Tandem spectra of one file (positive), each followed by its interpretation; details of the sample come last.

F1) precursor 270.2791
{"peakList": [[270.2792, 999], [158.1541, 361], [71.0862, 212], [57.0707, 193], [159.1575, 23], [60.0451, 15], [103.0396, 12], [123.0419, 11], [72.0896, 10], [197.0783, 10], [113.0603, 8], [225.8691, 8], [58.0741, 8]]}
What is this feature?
C17H36NO+; most likely C17H35NO as [M+H]+. No structure assigned. (p = 0.97). RT = 644 s.
Peak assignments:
  57.0707: C4H9+
  60.0451: C2H6NO+
  71.0862: C5H11+ (C12H25NO lost)
  158.1541: C9H20NO+ (C8H16 lost)
  270.2792: precursor
Ranked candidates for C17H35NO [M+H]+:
  15% N,N-bis(2-ethylhexyl)formamide, CCCCC(CC)CN(C=O)CC(CC)CCCC
  6% N,N-dioctylformamide, CCCCCCCCN(C=O)CCCCCCCC
  4% N-octylnonanamide, CCCCCCCCNC(=O)CCCCCCCC
  75% other

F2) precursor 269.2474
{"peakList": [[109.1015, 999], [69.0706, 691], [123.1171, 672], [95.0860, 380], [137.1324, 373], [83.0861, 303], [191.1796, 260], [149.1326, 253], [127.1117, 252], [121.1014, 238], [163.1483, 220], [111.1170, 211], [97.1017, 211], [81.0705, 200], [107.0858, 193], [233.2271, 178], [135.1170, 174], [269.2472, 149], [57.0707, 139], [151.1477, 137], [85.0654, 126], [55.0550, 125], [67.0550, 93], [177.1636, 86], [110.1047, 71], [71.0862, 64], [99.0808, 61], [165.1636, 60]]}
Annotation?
C17H33O2+; most likely C17H32O2 as [M+H]+. No structure assigned. (p = 0.86). RT = 634 s.
Peak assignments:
  55.0550: C4H7+
  57.0707: C4H9+
  67.0550: C5H7+
  69.0706: C5H9+
  71.0862: C5H11+ (C12H22O2 lost)
  81.0705: C6H9+ (C11H24O2 lost)
  83.0861: C6H11+ (C11H22O2 lost)
  85.0654: C5H9O+ (C12H24O lost)
  95.0860: C7H11+ (C10H22O2 lost)
  97.1017: C7H13+ (C10H20O2 lost)
  99.0808: C6H11O+ (C11H22O lost)
  107.0858: C8H11+ (C9H22O2 lost)
  109.1015: C8H13+ (C9H20O2 lost)
  111.1170: C8H15+ (C9H18O2 lost)
  121.1014: C9H13+ (C8H20O2 lost)
  123.1171: C9H15+ (C8H18O2 lost)
  127.1117: C8H15O+ (C9H18O lost)
  135.1170: C10H15+ (C7H18O2 lost)
  137.1324: C10H17+ (C7H16O2 lost)
  151.1477: C11H19+ (C6H14O2 lost)
  165.1636: C12H21+ (C5H12O2 lost)
  191.1796: C14H23+ (C3H10O2 lost)
  233.2271: C17H29+ (2 H2O lost)
  269.2472: precursor
Ranked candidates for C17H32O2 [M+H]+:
  16% CC(O)CC1C(C)(O)CCC2C(C)(C)CCCC21C
  84% other

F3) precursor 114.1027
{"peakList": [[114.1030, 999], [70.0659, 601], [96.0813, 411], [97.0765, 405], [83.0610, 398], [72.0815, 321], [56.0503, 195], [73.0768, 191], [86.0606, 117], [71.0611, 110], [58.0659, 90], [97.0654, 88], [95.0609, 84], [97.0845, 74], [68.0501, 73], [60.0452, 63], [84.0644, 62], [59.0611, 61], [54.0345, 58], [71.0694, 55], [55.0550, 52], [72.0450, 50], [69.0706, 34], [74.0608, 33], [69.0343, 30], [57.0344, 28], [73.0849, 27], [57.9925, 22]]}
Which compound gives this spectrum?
Ion formula C5H12N3+; adduct and structure open. (p = 1.00). RT = 652 s.
Peak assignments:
  54.0345: C3H4N+ (C2H8N2 lost)
  55.0550: C4H7+ (CH5N3 lost)
  56.0503: C3H6N+ (C2H6N2 lost)
  58.0659: C3H8N+ (C2H4N2 lost)
  59.0611: C2H7N2+ (C3H5N lost)
  68.0501: C4H6N+ (CH6N2 lost)
  70.0659: C4H8N+ (CH4N2 lost)
  71.0611: C3H7N2+ (C2H5N lost)
  72.0815: C4H10N+ (CH2N2 lost)
  73.0768: C3H9N2+ (C2H3N lost)
  83.0610: C4H7N2+ (CH5N lost)
  97.0765: C5H9N2+ (NH3 lost)
  114.1030: precursor

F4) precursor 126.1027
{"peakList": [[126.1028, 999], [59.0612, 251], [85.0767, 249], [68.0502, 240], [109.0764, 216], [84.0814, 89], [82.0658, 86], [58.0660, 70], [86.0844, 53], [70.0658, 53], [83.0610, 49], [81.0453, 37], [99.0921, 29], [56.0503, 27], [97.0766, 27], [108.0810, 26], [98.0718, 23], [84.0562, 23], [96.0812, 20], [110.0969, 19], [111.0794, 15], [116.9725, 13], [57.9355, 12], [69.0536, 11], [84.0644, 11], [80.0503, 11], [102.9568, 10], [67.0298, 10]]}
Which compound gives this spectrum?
Ion formula C6H12N3+; adduct and structure open. (p = 1.00). RT = 729 s.
Peak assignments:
  56.0503: C3H6N+ (C3H6N2 lost)
  58.0660: C3H8N+ (C3H4N2 lost)
  59.0612: C2H7N2+ (C4H5N lost)
  68.0502: C4H6N+ (C2H6N2 lost)
  70.0658: C4H8N+ (C2H4N2 lost)
  80.0503: C5H6N+ (CH6N2 lost)
  81.0453: C4H5N2+ (C2H7N lost)
  82.0658: C5H8N+ (CH4N2 lost)
  83.0610: C4H7N2+ (C2H5N lost)
  84.0562: C3H6N3+ (C3H6 lost)
  84.0814: C5H10N+ (CH2N2 lost)
  85.0767: C4H9N2+ (C2H3N lost)
  97.0766: C5H9N2+ (CH3N lost)
  98.0718: C4H8N3+ (C2H4 lost)
  99.0921: C5H11N2+ (HCN lost)
  109.0764: C6H9N2+ (NH3 lost)
  126.1028: precursor

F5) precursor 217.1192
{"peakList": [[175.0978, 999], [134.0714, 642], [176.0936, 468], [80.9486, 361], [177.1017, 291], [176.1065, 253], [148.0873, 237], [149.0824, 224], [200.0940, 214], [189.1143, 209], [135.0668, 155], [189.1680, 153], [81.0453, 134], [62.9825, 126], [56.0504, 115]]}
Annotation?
Ion formula C10H13N6+; adduct and structure open. (p = 0.98). RT = 795 s.
Peak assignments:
  56.0504: C3H6N+ (C7H7N5 lost)
  81.0453: C4H5N2+ (C6H8N4 lost)
  134.0714: C7H8N3+ (C3H5N3 lost)
  135.0668: C6H7N4+ (C4H6N2 lost)
  148.0873: C8H10N3+ (C2H3N3 lost)
  149.0824: C7H9N4+ (C3H4N2 lost)
  175.0978: C9H11N4+ (CH2N2 lost)
  176.0936: C8H10N5+ (C2H3N lost)
  176.1065: C9H12N4+•
  200.0940: C10H10N5+ (NH3 lost)

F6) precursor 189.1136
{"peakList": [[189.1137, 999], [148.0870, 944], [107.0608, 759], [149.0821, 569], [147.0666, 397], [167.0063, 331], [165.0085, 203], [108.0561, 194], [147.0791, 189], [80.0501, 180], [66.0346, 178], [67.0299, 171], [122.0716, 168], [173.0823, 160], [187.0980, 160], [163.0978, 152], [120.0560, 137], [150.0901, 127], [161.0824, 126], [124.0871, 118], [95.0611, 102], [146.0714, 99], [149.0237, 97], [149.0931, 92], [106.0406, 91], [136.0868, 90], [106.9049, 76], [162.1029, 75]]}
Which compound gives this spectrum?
Ion formula C10H13N4+; adduct and structure open. This ion alone may not settle the call. (p = 0.91). RT = 674 s.
Peak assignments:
  66.0346: C4H4N+ (C6H9N3 lost)
  67.0299: C3H3N2+ (C7H10N2 lost)
  80.0501: C5H6N+ (C5H7N3 lost)
  95.0611: C5H7N2+ (C5H6N2 lost)
  106.0406: C5H4N3+ (C5H9N lost)
  107.0608: C6H7N2+ (C4H6N2 lost)
  108.0561: C5H6N3+ (C5H7N lost)
  120.0560: C6H6N3+ (C4H7N lost)
  122.0716: C6H8N3+ (C4H5N lost)
  124.0871: C6H10N3+ (C4H3N lost)
  136.0868: C7H10N3+ (C3H3N lost)
  146.0714: C8H8N3+ (C2H5N lost)
  147.0666: C7H7N4+ (C3H6 lost)
  147.0791: C8H9N3+•
  148.0870: C8H10N3+ (C2H3N lost)
  149.0821: C7H9N4+ (C3H4 lost)
  150.0901: C7H10N4+•
  161.0824: C8H9N4+ (C2H4 lost)
  162.1029: C9H12N3+ (HCN lost)
  163.0978: C8H11N4+ (C2H2 lost)
  173.0823: C9H9N4+ (CH4 lost)
  189.1137: precursor

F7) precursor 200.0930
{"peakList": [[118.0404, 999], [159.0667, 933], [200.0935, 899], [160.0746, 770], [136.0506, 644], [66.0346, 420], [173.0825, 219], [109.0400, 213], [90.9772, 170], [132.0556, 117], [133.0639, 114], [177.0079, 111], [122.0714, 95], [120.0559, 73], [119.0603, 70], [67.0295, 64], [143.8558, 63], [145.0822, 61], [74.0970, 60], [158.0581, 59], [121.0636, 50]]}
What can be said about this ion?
Ion formula C10H10N5+; adduct and structure open. (p = 0.95). RT = 712 s.
Peak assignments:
  66.0346: C4H4N+ (C6H6N4 lost)
  67.0295: C3H3N2+ (C7H7N3 lost)
  118.0404: C6H4N3+ (C4H6N2 lost)
  119.0603: C7H7N2+ (C3H3N3 lost)
  120.0559: C6H6N3+ (C4H4N2 lost)
  122.0714: C6H8N3+ (C4H2N2 lost)
  132.0556: C7H6N3+ (C3H4N2 lost)
  133.0639: C7H7N3+•
  159.0667: C8H7N4+ (C2H3N lost)
  160.0746: C8H8N4+•
  173.0825: C9H9N4+ (HCN lost)
  200.0935: precursor

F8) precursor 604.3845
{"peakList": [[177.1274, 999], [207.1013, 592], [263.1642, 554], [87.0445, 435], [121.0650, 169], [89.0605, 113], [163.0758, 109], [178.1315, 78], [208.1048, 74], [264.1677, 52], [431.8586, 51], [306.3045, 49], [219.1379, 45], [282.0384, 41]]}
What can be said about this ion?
[M+NH4]+ of C34H50O8: Cc1cc(CCC(=O)OCCOCCOCCOC(=O)CCc2cc(C)c(O)c(C(C)(C)C)c2)cc(C(C)(C)C)c1O, or an isomer much like it. Likely class: Benzene and substituted derivatives. (p = 0.94). RT = 636 s.
Peak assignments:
  87.0445: C4H7O2+
  121.0650: C8H9O+
  163.0758: C10H11O2+
  177.1274: C12H17O+
  219.1379: C14H19O2+
  263.1642: C16H23O3+
Ranked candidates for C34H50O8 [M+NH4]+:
  43% Cc1cc(CCC(=O)OCCOCCOCCOC(=O)CCc2cc(C)c(O)c(C(C)(C)C)c2)cc(C(C)(C)C)c1O
  57% other

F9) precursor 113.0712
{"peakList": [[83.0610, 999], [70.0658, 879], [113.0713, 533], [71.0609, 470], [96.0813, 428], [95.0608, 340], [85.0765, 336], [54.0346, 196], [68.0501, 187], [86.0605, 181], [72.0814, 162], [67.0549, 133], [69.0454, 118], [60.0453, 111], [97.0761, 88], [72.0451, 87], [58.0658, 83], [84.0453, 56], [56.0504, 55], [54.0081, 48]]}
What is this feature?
Ion formula C5H9N2O+; adduct and structure open. (p = 1.00). RT = 646 s.
Peak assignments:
  54.0346: C3H4N+ (C2H5NO lost)
  56.0504: C3H6N+ (C2H3NO lost)
  58.0658: C3H8N+ (C2HNO lost)
  60.0453: C2H6NO+ (C3H3N lost)
  68.0501: C4H6N+ (CH3NO lost)
  69.0454: C3H5N2+ (C2H4O lost)
  70.0658: C4H8N+ (HNCO lost)
  71.0609: C3H7N2+ (C2H2O lost)
  72.0451: C3H6NO+ (C2H3N lost)
  83.0610: C4H7N2+ (CH2O lost)
  84.0453: C4H6NO+ (CH3N lost)
  85.0765: C4H9N2+ (CO lost)
  86.0605: C4H8NO+ (HCN lost)
  95.0608: C5H7N2+ (H2O lost)
  113.0713: precursor

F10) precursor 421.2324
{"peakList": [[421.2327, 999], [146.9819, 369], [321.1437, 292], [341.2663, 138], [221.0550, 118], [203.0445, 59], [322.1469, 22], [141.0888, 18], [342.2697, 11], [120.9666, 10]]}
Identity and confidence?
C18H39NaO7P+; most likely C18H39O7P as [M+Na]+. No structure assigned. Likely class: Organic phosphoric acids and derivatives. (p = 0.99). RT = 633 s.
Peak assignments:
  141.0888: C6H14NaO2+
  146.9819: C2H5NaO4P+
  203.0445: C6H13NaO4P+
  221.0550: C6H15NaO5P+
  321.1437: C12H27NaO6P+ (C6H12O lost)
  341.2663: C18H38NaO4+ (HPO3 lost)
  421.2327: precursor
Ranked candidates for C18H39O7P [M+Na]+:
  13% Tri(butoxyethyl)phosphate, CCCCOCCOP(=O)(OCCOCCCC)OCCOCCCC
  87% other

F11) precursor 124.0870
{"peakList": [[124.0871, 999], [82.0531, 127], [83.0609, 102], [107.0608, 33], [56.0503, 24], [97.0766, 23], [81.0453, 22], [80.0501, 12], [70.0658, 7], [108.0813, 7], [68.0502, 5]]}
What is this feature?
Ion formula C6H10N3+; adduct and structure open. (p = 1.00). RT = 697 s.
Peak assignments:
  56.0503: C3H6N+ (C3H4N2 lost)
  68.0502: C4H6N+ (C2H4N2 lost)
  70.0658: C4H8N+ (C2H2N2 lost)
  80.0501: C5H6N+ (CH4N2 lost)
  81.0453: C4H5N2+ (C2H5N lost)
  83.0609: C4H7N2+ (C2H3N lost)
  97.0766: C5H9N2+ (HCN lost)
  107.0608: C6H7N2+ (NH3 lost)
  124.0871: precursor

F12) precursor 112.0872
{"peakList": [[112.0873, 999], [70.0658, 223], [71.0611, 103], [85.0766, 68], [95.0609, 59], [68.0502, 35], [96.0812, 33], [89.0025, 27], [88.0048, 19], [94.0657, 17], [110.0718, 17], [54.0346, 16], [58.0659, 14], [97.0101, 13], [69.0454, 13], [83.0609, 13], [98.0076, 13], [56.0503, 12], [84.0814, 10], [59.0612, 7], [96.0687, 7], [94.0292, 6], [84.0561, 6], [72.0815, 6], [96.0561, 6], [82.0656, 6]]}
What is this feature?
Ion formula C5H10N3+; adduct and structure open. (p = 1.00). RT = 782 s.
Peak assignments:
  54.0346: C3H4N+ (C2H6N2 lost)
  56.0503: C3H6N+ (C2H4N2 lost)
  58.0659: C3H8N+ (C2H2N2 lost)
  68.0502: C4H6N+ (CH4N2 lost)
  69.0454: C3H5N2+ (C2H5N lost)
  70.0658: C4H8N+ (CH2N2 lost)
  71.0611: C3H7N2+ (C2H3N lost)
  83.0609: C4H7N2+ (CH3N lost)
  85.0766: C4H9N2+ (HCN lost)
  95.0609: C5H7N2+ (NH3 lost)
  112.0873: precursor

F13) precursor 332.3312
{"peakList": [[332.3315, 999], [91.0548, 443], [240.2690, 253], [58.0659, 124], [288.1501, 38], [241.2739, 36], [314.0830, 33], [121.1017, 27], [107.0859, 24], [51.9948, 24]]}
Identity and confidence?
Ion formula C23H42N+; adduct and structure open. Likely class: Benzene and substituted derivatives. (p = 1.00). RT = 634 s.
Peak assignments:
  58.0659: C3H8N+
  91.0548: C7H7+
  107.0859: C8H11+
  121.1017: C9H13+
  240.2690: C16H34N+ (C7H8 lost)
  332.3315: precursor

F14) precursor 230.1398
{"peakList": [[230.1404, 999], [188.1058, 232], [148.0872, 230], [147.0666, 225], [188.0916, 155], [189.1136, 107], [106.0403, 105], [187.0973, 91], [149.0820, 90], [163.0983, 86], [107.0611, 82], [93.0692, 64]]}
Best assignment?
Ion formula C12H16N5+; adduct and structure open. This ion alone may not settle the call. (p = 0.91). RT = 746 s.
Peak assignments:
  106.0403: C5H4N3+ (C7H12N2 lost)
  107.0611: C6H7N2+ (C6H9N3 lost)
  147.0666: C7H7N4+ (C5H9N lost)
  148.0872: C8H10N3+ (C4H6N2 lost)
  149.0820: C7H9N4+ (C5H7N lost)
  163.0983: C8H11N4+ (C4H5N lost)
  188.1058: C10H12N4+•
  189.1136: C10H13N4+ (C2H3N lost)
  230.1404: precursor

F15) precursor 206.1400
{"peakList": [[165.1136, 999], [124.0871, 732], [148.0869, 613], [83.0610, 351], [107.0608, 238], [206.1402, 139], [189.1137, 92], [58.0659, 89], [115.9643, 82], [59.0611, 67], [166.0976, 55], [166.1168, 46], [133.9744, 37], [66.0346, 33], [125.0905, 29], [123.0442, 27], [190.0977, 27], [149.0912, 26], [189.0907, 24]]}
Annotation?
Ion formula C10H16N5+; adduct and structure open. (p = 1.00). RT = 831 s.
Peak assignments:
  58.0659: C3H8N+ (C7H8N4 lost)
  59.0611: C2H7N2+ (C8H9N3 lost)
  83.0610: C4H7N2+ (C6H9N3 lost)
  107.0608: C6H7N2+ (C4H9N3 lost)
  124.0871: C6H10N3+ (C4H6N2 lost)
  148.0869: C8H10N3+ (C2H6N2 lost)
  165.1136: C8H13N4+ (C2H3N lost)
  189.1137: C10H13N4+ (NH3 lost)
  206.1402: precursor

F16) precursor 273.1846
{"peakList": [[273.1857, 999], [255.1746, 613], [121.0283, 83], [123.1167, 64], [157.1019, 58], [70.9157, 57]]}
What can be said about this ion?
C18H25O2+; most likely C18H24O2 as [M+H]+. No structure assigned. (p = 0.77). RT = 635 s.
Peak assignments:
  121.0283: C7H5O2+ (C11H20 lost)
  123.1167: C9H15+ (C9H10O2 lost)
  157.1019: C12H13+ (C6H12O2 lost)
  255.1746: C18H23O+ (H2O lost)
  273.1857: precursor
Ranked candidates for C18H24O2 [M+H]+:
  42% Galaxolidone, CC1COC(=O)c2cc3c(cc21)C(C)(C)C(C)C3(C)C
  58% other

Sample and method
Instrument: Q Exactive
Method: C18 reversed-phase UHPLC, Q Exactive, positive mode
Run type: blank
Study: Lab Serum Samples - No Phree Kit 020520
Repository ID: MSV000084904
